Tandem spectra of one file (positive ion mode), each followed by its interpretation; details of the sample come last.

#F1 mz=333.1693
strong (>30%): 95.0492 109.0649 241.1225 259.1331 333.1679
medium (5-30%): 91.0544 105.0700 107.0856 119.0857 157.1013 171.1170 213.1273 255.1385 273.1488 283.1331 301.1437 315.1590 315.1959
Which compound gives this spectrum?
Unassigned. It comes off at 9.2 min.

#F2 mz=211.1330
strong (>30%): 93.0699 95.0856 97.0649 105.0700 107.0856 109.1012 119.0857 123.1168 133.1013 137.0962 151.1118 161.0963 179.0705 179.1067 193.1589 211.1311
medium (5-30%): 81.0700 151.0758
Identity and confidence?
Unassigned. It comes off at 7.9 min.

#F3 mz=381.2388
strong (>30%): 105.0700 [C8H9+] 381.2401 [precursor]
medium (5-30%): 95.0856 [C7H11+] 109.1013 [C8H13+] 118.0500 [C4H8NO3+] 119.0857 [C9H11+] 145.1013 201.1639 [C15H21+ (loss of C5H12N2O5)] 211.1483 229.1590 [C16H21O+ (loss of C4H12N2O4)] 246.1855 [C16H24NO+ (loss of C4H9NO4)]
weak (<5%): 131.0857 [C10H11+] 169.1013 [C13H13+] 185.1325 [C14H17+ (loss of C6H16N2O5)] 187.1480 [C14H19+ (loss of C6H14N2O5)] 196.1246 363.1568 364.1421
What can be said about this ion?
Ion C20H33N2O5+; neutral C20H32N2O5, RDBE 6; structure open. It comes off at 3.5 min.

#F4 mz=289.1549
strong (>30%): 257.1288 [C15H17N2O2+ (loss of CH4O)] 289.1558 [precursor]
medium (5-30%): 229.1341 [C14H17N2O+ (loss of C2H4O2)] 271.1082
weak (<5%): 150.0915 214.1101 242.1053 271.1429
Which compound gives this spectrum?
The ion is C16H21N2O3+. Confidence 1.00. It comes off at 3.4 min.

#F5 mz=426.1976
strong (>30%): 138.0552 [C7H8NO2+] 168.0658 [C8H10NO3+]
medium (5-30%): 96.0446 [C5H6NO+] 126.0551 [C6H8NO2+] 218.1028 [C9H16NO5+]
weak (<5%): 98.0602
Annotation?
Likely formula C17H31NO11 ([M+H]+, ion C17H32NO11+). Class: Organooxygen compounds. Confidence 0.97. It comes off at 1.0 min.

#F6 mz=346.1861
strong (>30%): 177.0911 [C11H13O2+ (loss of C5H15NO5)] 205.0860 247.0967 [C14H15O4+ (loss of C2H13NO3)] 251.1278 [C14H19O4+ (loss of C2H9NO3)] 279.1230 [C15H19O5+ (loss of CH9NO2)] 297.1334 [C15H21O6+ (loss of CH7NO)]
medium (5-30%): 131.0856 [C10H11+] 161.0962 [C11H13O+ (loss of C5H15NO6)] 167.0705 [C9H11O3+ (loss of C7H17NO4)] 173.0962 [C12H13O+ (loss of C4H15NO6)] 191.1069 201.0910 [C13H13O2+ (loss of C3H15NO5)] 209.1173 [C12H17O3+ (loss of C4H11NO4)] 219.1019 [C13H15O3+ (loss of C3H13NO4)] 230.1862 231.1899 237.1122 [C13H17O4+ (loss of C3H11NO3)] 265.1074 [C14H17O5+ (loss of C2H11NO2)]
What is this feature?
Likely formula C16H24O7 ([M+NH4]+, ion C16H28NO7+). Confidence 0.99. It comes off at 7.0 min.

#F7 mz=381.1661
strong (>30%): 138.0551 [C7H8NO2+] 337.1763 [C17H25N2O5+ (loss of CO2)] 363.1546 [C18H23N2O6+ (loss of H2O)]
medium (5-30%): 96.0445 [C5H6NO+] 120.0445 [C7H6NO+] 212.0919 [C10H14NO4+ (loss of C8H11NO3)] 229.0968 [C13H13N2O2+ (loss of C5H12O5)] 237.1241 [C12H17N2O3+ (loss of C6H8O4)] 257.0915 289.1185 [C15H17N2O4+ (loss of C3H8O3)] 303.1335 [C16H19N2O4+ (loss of C2H6O3)] 304.1184 [C16H18NO5+ (loss of C2H7NO2)] 320.1498 [C17H22NO5+ (loss of CH3NO2)] 331.1272 332.1136 [C17H18NO6+ (loss of CH7NO)] 335.1583 349.1396 [C17H21N2O6+ (loss of CH4O)] 364.1397 [C18H22NO7+ (loss of NH3)]
Best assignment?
Likely formula C18H24N2O7 ([M+H]+, ion C18H25N2O7+). Confidence 0.90. It comes off at 4.9 min.

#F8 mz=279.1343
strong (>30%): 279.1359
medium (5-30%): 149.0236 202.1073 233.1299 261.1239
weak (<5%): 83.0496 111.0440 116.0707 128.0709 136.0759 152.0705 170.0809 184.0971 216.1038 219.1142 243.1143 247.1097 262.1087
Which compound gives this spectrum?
Unassigned. It comes off at 2.0 min.

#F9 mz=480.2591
strong (>30%): 99.0442 [C5H7O2+] 119.0260
medium (5-30%): 81.0700 [C6H9+] 93.0700 [C7H9+] 95.0491 [C6H7O+] 107.0857 [C8H11+] 109.0648 [C7H9O+] 109.1012 [C8H13+] 119.0858 [C9H11+] 135.0805 [C9H11O+] 141.0547 [C7H9O3+] 145.1013 161.0965 [C11H13O+] 385.2070 399.2206 427.2090 431.2158 445.2260
What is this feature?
Likely formula C25H34O8 ([M+NH4]+, ion C25H38NO8+). Confidence 0.95. It comes off at 8.3 min.

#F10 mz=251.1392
strong (>30%): 251.1397 [precursor]
medium (5-30%): 87.0442 [C4H7O2+ (loss of C9H12N2O)] 177.1025 [C10H13N2O+ (loss of C3H6O2)] 206.1176 [C12H16NO2+ (loss of CH3NO)] 219.1131 [C12H15N2O2+ (loss of CH4O)]
weak (<5%): 89.0599 113.0596 [C6H9O2+ (loss of C7H10N2O)] 120.0809 [C8H10N+ (loss of C5H9NO3)] 149.0705 [C8H9N2O+ (loss of C5H10O2)] 164.1071 [C10H14NO+ (loss of C3H5NO2)] 178.0862 [C10H12NO2+ (loss of C3H7NO)] 180.1019 [C10H14NO2+ (loss of C3H5NO)] 188.1071 [C12H14NO+ (loss of CH5NO2)] 191.1200 233.0936 233.1294 [C13H17N2O2+ (loss of H2O)] 233.1652 234.1125 [C13H16NO3+ (loss of NH3)]
What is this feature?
The ion is C13H19N2O3+. Confidence 1.00. It comes off at 3.5 min.

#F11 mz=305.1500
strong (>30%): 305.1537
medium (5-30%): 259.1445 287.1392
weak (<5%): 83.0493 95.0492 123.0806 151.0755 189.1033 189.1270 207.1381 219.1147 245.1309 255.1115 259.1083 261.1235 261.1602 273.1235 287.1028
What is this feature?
Unknown. It comes off at 2.6 min.

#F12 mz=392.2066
strong (>30%): 149.0236 [C8H5O3+] 150.0269 297.1488 [C19H21O3+ (loss of C2H9NO3)] 325.1441 [C20H21O4+ (loss of CH9NO2)] 343.1546 [C20H23O5+ (loss of CH7NO)] 357.1695 [C21H25O5+ (loss of H2O + NH3)] 361.1648 [C20H25O6+ (loss of CH5N)] 375.1796 [C21H27O6+ (loss of NH3)]
medium (5-30%): 149.0964 [C10H13O+] 219.1015 [C13H15O3+ (loss of C8H15NO3)] 255.1381 [C17H19O2+ (loss of C4H11NO4)] 257.1536 [C17H21O2+ (loss of C4H9NO4)] 275.1642 [C17H23O3+ (loss of C4H7NO3)] 283.1330 [C18H19O3+ (loss of C3H11NO3)] 315.1594 [C19H23O4+ (loss of C2H7NO2)] 329.1750 [C20H25O4+ (loss of CH5NO2)] 357.2070 375.2183
What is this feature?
Likely formula C21H26O6 ([M+NH4]+, ion C21H30NO6+). Confidence 0.93. It comes off at 9.1 min.

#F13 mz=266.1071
strong (>30%): 182.0497 [C6H8N5S+ (loss of C5H8O)] 266.1063 [precursor]
medium (5-30%): 231.0702 [C11H11N4S+ (loss of H2O + NH3)] 248.0959 [C11H14N5S+ (loss of H2O)]
weak (<5%): 134.0462 192.1018 194.0496
Best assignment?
The ion is C11H16N5OS+. Class: Imidazopyrimidines. Confidence 1.00. It comes off at 4.5 min.

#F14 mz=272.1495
strong (>30%): 117.0700 [C9H9+ (loss of C4H13NO5)] 131.0857 [C10H11+ (loss of C3H11NO5)] 159.0807 [C11H11O+ (loss of C2H11NO4)] 177.0912 [C11H13O2+ (loss of C2H9NO3)] 187.0755 [C12H11O2+ (loss of CH11NO3)] 191.1068 [C12H15O2+ (loss of CH7NO3)] 205.0862 [C12H13O3+ (loss of CH9NO2)] 237.1125 [C13H17O4+ (loss of H2O + NH3)]
medium (5-30%): 119.0856 [C9H11+ (loss of C4H11NO5)] 133.1013 [C10H13+ (loss of C3H9NO5)] 145.0650 [C10H9O+ (loss of C3H13NO4)] 149.0963 [C10H13O+ (loss of C3H9NO4)] 161.0600 [C10H9O2+ (loss of C3H13NO3)] 161.0963 [C11H13O+ (loss of C2H9NO4)] 163.0755 [C10H11O2+ (loss of C3H11NO3)] 219.1019 [C13H15O3+ (loss of 2 H2O + NH3)] 223.0968 [C12H15O4+ (loss of CH7NO)] 255.1230 [C13H19O5+ (loss of NH3)]
Identity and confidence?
Likely formula C13H18O5 ([M+NH4]+, ion C13H22NO5+). Confidence 1.00. It comes off at 5.0 min.

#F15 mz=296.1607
strong (>30%): 296.1607 [precursor]
medium (5-30%): 83.0494 [C5H7O+] 111.0442 [C6H7O2+ (loss of C8H15N3O2)] 162.1028 [C9H12N3+ (loss of C5H10O4)] 229.0710
weak (<5%): 84.0811 [C5H10N+] 101.0233 [C4H5O3+ (loss of C10H17N3O)] 103.0391 [C4H7O3+ (loss of C10H15N3O)] 127.0392 [C6H7O3+ (loss of C8H15N3O)] 129.0547 [C6H9O3+ (loss of C8H13N3O)] 143.0706 [C7H11O3+ (loss of C7H11N3O)] 197.0448 236.1287 [C13H18NO3+ (loss of CH4N2O)] 250.1062 278.1030 278.1416 278.1763 279.1343 [C14H19N2O4+ (loss of NH3)]
What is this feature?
Tentative composition C14H22N3O4+. This ion alone may not settle the call. Confidence 0.60. It comes off at 3.3 min.

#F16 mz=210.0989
strong (>30%): 85.0286 [C4H5O2+ (loss of C4H7N5)] 210.0981 [precursor]
medium (5-30%): 83.0494 [C5H7O+ (loss of C3H5N5O)] 87.0442 [C4H7O2+ (loss of C4H5N5)] 99.0442 [C5H7O2+ (loss of C3H5N5)] 101.0598 [C5H9O2+ (loss of C3H3N5)] 111.0443 115.0755 129.0547 143.0705 161.0812 192.1012 195.0753 [C7H9N5O2+•]
weak (<5%): 85.0650 [C5H9O+ (loss of C3H3N5O)] 89.0599 126.0662 [C5H8N3O+ (loss of C3H4N2O)] 150.0912 192.0641
Best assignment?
Likely formula C8H11N5O2 ([M+H]+, ion C8H12N5O2+). Confidence 0.96. It comes off at 1.5 min.

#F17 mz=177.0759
strong (>30%): 75.0444 [C3H7O2+ (loss of C4H6O3)] 85.0286 [C4H5O2+ (loss of C3H8O3)] 87.0443 [C4H7O2+ (loss of C3H6O3)] 99.0442 [C5H7O2+ (loss of C2H6O3)]
medium (5-30%): 81.0338 [C5H5O+ (loss of C2H8O4)] 97.0285 [C5H5O2+ (loss of C2H8O3)] 105.0548 [C4H9O3+ (loss of C3H4O2)] 109.0286 [C6H5O2+ (loss of CH8O3)] 111.0441 [C6H7O2+ (loss of CH6O3)] 113.0599 [C6H9O2+ (loss of CH2O2 + H2O)] 127.0391 [C6H7O3+ (loss of CH6O2)] 145.1056 149.0235 160.0760
weak (<5%): 83.0493 115.0392 [C5H7O3+ (loss of C2H6O2)] 141.0548 159.0652
Identity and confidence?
The ion is C7H13O5+. Possibly formed in the source. Confidence 1.00. It comes off at 1.0 min.

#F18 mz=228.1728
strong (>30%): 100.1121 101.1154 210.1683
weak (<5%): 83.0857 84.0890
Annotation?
No annotation. It comes off at 2.8 min.

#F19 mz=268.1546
strong (>30%): 250.1439 [C14H20NO3+ (loss of H2O)] 268.1545 [precursor]
medium (5-30%): 147.0804 [C10H11O+ (loss of C4H11NO3)] 152.0707 [C8H10NO2+ (loss of C6H12O2)] 176.1067 [C11H14NO+ (loss of C3H8O3)] 190.1225 [C12H16NO+ (loss of C2H6O3)] 205.1227 [C13H17O2+ (loss of CH5NO2)] 218.1175 [C13H16NO2+ (loss of CH6O2)] 233.1175 [C14H17O3+ (loss of H2O + NH3)] 236.1279 [C13H18NO3+ (loss of CH4O)] 251.1279 [C14H19O4+ (loss of NH3)]
weak (<5%): 122.0604 [C7H8NO+ (loss of C7H14O3)] 161.1326 189.1280 [C13H17O+ (loss of CH5NO3)] 191.1066 200.1070 [C13H14NO+ (loss of CH8O3)] 208.1326 219.1018
Identity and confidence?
The ion is C14H22NO4+. Confidence 1.00. It comes off at 6.0 min.

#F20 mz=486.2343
strong (>30%): 89.0599 [C4H9O2+] 133.0861 [C6H13O3+] 161.0965 [C11H13O+] 169.1226 [C10H17O2+] 313.1439 341.1382 [C20H21O5+ (loss of C3H15NO5)] 355.1538 [C21H23O5+ (loss of C2H13NO5)] 373.1668 387.1816 [C22H27O6+ (loss of CH9NO4)] 391.1799 401.1614 405.1458 405.1992 [C18H31NO9+•] 415.1728 419.1756 433.1874 [C23H29O8+ (loss of 2 H2O + NH3)] 451.1543 451.2061
Best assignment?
The ion is C23H36NO10+. Confidence 0.96. It comes off at 6.3 min.

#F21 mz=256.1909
strong (>30%): 256.1909 [precursor]
medium (5-30%): 133.1013 [C10H13+ (loss of C4H13NO3)] 182.0813 224.0918 238.1803 [C14H24NO2+ (loss of H2O)]
weak (<5%): 84.0809 [C5H10N+ (loss of C9H16O3)] 85.0888 93.0700 [C7H9+ (loss of C7H17NO3)] 107.0856 [C8H11+ (loss of C6H15NO3)] 124.0758 [C7H10NO+ (loss of C7H16O2)] 151.1119 [C10H15O+ (loss of C4H11NO2)] 164.0704 179.1069 [C11H15O2+ (loss of C3H11NO)] 196.0966 220.1697 [C14H22NO+ (loss of 2 H2O)] 221.1173 238.1069 239.1276
What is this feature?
The ion is C14H26NO3+. This ion alone may not settle the call. Confidence 0.96. It comes off at 4.4 min.

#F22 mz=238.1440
strong (>30%): 238.1436 [precursor]
medium (5-30%): 99.0441 [C5H7O2+ (loss of C8H13NO)] 129.0547 [C6H9O3+ (loss of C7H11N)] 141.0547 [C7H9O3+ (loss of C6H11N)] 160.0761 [C10H10NO+ (loss of C3H10O2)] 160.1122 [C11H14N+ (loss of C2H6O3)] 171.0654 178.0863 [C10H12NO2+ (loss of C3H8O)] 220.0971 220.1333 [C13H18NO2+ (loss of H2O)]
weak (<5%): 83.0494 [C5H7O+ (loss of C8H13NO2)] 87.0442 [C4H7O2+ (loss of C9H13NO)] 97.0286 [C5H5O2+ (loss of C8H15NO)] 125.0597 [C7H9O2+ (loss of C6H11NO)] 143.0704 [C7H11O3+ (loss of C6H9N)] 153.0549 [C8H9O3+ (loss of C5H11N)] 185.0813 192.1383 [C12H18NO+ (loss of CH2O2)]
Annotation?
Likely formula C13H19NO3 ([M+H]+, ion C13H20NO3+). Confidence 0.97. It comes off at 1.3 min.

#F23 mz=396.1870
strong (>30%): 126.0551 [C6H8NO2+] 140.0707 [C7H10NO2+] 158.0815 [C7H12NO3+] 182.0814 [C9H12NO3+] 200.0919 [C9H14NO4+ (loss of C7H16O6)] 218.1024 [C9H16NO5+ (loss of C7H14O5)]
medium (5-30%): 84.0446 [C4H6NO+] 98.0602 [C5H8NO+] 108.0444 [C6H6NO+] 109.0286 [C6H5O2+] 111.0442 [C6H7O2+] 114.0916 [C6H12NO+] 138.0551 [C7H8NO2+] 141.0548 [C7H9O3+] 168.0660 [C8H10NO3+] 184.0735 [C9H12O4+•] 361.1341 379.1497
What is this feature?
Likely formula C16H29NO10 ([M+H]+, ion C16H30NO10+). Class: Organooxygen compounds. Confidence 0.95. It comes off at 2.6 min.

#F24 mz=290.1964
strong (>30%): 85.0650 [C5H9O+] 119.0857 [C9H11+ (loss of C5H17NO5)] 137.0963 [C9H13O+ (loss of C5H15NO4)] 138.0551 [C7H8NO2+ (loss of C7H20O3)] 207.1383 [C13H19O2+ (loss of CH9NO3)] 225.1488 [C13H21O3+ (loss of CH7NO2)] 254.1754 [C14H24NO3+ (loss of 2 H2O)] 272.1865 [C14H26NO4+ (loss of H2O)]
medium (5-30%): 81.0701 [C6H9+] 99.0442 [C5H7O2+ (loss of C9H21NO3)] 105.0699 [C8H9+ (loss of C6H19NO5)] 111.0806 [C7H11O+ (loss of C7H17NO4)] 127.0755 [C7H11O2+ (loss of C7H17NO3)] 133.1013 [C10H13+ (loss of C4H15NO5)] 151.1120 [C10H15O+ (loss of C4H13NO4)] 161.1326 [C12H17+ (loss of C2H11NO5)] 179.1434 [C12H19O+ (loss of C2H9NO4)] 189.1276 [C13H17O+ (loss of CH11NO4)]
Identity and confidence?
The ion is C14H28NO5+. Confidence 0.99. It comes off at 2.2 min.

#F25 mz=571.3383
strong (>30%): 527.3485 [C31H47N2O5+ (loss of CO2)]
medium (5-30%): 94.0652 [C6H8N+] 96.0809 [C6H10N+] 105.0700 [C8H9+] 133.0649 [C9H9O+] 150.0914 [C9H12NO+] 178.1229 [C11H16NO+] 196.1338 [C11H18NO2+] 318.2433 [C20H32NO2+] 450.3027 509.3372 [C31H45N2O4+ (loss of CH2O3)] 571.3379 [precursor]
weak (<5%): 93.0701 [C7H9+] 107.0857 [C8H11+] 119.0858 [C9H11+] 133.1012 [C10H13+] 134.0967 [C9H12N+] 150.1279 [C10H16N+]
What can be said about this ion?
Likely formula C32H46N2O7 ([M+H]+, ion C32H47N2O7+). Confidence 0.90. It comes off at 6.4 min.

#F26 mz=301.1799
strong (>30%): 283.1694 [C19H23O2+ (loss of H2O)] 301.1801 [precursor]
medium (5-30%): 93.0701 [C7H9+] 95.0856 [C7H11+] 107.0856 [C8H11+ (loss of C11H14O3)] 121.1012 [C9H13+ (loss of C10H12O3)] 123.1168 135.0805 [C9H11O+ (loss of C10H14O2)] 149.0963 [C10H13O+ (loss of C9H12O2)] 167.1069 177.0912 [C11H13O2+ (loss of C8H12O)] 185.0964 [C13H13O+ (loss of C6H12O2)] 199.1117 237.1641 [C18H21+ (loss of CH2O2 + H2O)] 241.1217 255.1744 [C18H23O+ (loss of CH2O2)] 265.1589 [C19H21O+ (loss of 2 H2O)] 283.1337
What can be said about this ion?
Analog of 3,8,12,16-tetramethyl-7,18-dioxatricyclo[13.3.0.06,8]octadeca-2,11,15-trien-17-one (CC1=CCCC2(C)OC2CCC(C)=CC2OC(=O)C(C)=C2CC1); mass difference -16.0313, -CH4. Likely C19H24O3, observed as [M+H]+. The scaffold is a hypothesis. It comes off at 9.0 min.

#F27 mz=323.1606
strong (>30%): 305.1494 [C16H21N2O4+ (loss of H2O)] 323.1608 [precursor]
medium (5-30%): 138.0915 [C8H12NO+ (loss of C8H11NO4)] 232.0971 [C13H14NO3+ (loss of C3H9NO2)] 245.1319 246.1128 [C14H16NO3+ (loss of C2H7NO2)] 259.1052 260.1283 [C15H18NO3+ (loss of CH5NO2)] 263.1402 [C14H19N2O3+ (loss of C2H4O2)] 273.1236 [C15H17N2O3+ (loss of CH6O2)] 277.1171 287.1357 288.1232 [C16H18NO4+ (loss of H2O + NH3)] 291.0986 291.1344 [C15H19N2O4+ (loss of CH4O)] 305.1124 306.0983 306.1346 [C16H20NO5+ (loss of NH3)]
Which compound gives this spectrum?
The ion is C16H23N2O5+. Confidence 0.99. It comes off at 3.4 min.

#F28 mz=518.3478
strong (>30%): 111.0440 [C6H7O2+] 219.1013 [C13H15O3+] 518.3492 [precursor]
medium (5-30%): 79.0543 [C6H7+] 81.0700 [C6H9+] 91.0543 [C7H7+] 93.0701 [C7H9+] 95.0493 [C6H7O+] 95.0856 [C7H11+] 105.0700 [C8H9+] 107.0857 [C8H11+] 109.0647 [C7H9O+] 119.0859 [C9H11+] 133.1012 [C10H13+] 145.1013 153.0553 [C8H9O3+] 405.1841 500.3398
Annotation?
The ion is C30H48NO6+. Confidence 0.98. It comes off at 8.1 min.

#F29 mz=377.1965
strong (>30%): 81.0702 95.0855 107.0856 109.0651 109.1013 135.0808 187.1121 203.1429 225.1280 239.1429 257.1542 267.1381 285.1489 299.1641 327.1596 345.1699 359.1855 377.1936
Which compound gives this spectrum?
Unknown. It comes off at 9.2 min.

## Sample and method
Source given for the study: Ocean Environmental Samples
Instrument: Q Exactive
Method: Q Exactive
Data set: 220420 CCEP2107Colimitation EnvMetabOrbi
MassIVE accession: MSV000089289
